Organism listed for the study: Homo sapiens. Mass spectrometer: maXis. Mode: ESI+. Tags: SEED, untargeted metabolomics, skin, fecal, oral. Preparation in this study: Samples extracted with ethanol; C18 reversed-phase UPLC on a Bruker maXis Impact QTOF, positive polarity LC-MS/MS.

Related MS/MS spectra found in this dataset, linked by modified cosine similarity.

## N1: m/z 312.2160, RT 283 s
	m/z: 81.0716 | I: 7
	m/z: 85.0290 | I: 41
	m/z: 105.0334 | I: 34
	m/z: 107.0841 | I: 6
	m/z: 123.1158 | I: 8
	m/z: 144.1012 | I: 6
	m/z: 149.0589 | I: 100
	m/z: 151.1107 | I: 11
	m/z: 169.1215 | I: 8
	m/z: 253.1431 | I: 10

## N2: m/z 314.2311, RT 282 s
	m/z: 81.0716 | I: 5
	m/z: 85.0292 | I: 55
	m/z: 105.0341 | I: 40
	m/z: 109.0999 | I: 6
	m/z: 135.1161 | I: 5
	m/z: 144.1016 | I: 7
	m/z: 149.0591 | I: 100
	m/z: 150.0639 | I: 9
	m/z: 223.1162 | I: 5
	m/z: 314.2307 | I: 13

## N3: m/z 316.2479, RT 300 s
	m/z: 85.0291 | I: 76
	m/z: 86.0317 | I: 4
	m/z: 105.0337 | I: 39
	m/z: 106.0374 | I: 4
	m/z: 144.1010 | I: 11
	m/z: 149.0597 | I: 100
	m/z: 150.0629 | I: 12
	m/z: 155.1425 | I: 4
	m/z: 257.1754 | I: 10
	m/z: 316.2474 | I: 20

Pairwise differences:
N1 to N2: +2.0150, +H2
N2 to N3: +2.0168, +H2

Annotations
N1: [M+H]+ of CAR 10:2, C17H29NO4 (rule-based lipid annotation).
N2: Fragments are those of a acylcarnitine. Mass fits CAR 10:1, C17H31NO4, as [M+H]+. The chain is known only by its carbons and double bonds.
N3: Fragments are those of a acylcarnitine. Mass fits CAR 10:0, C17H33NO4, as [M+H]+.
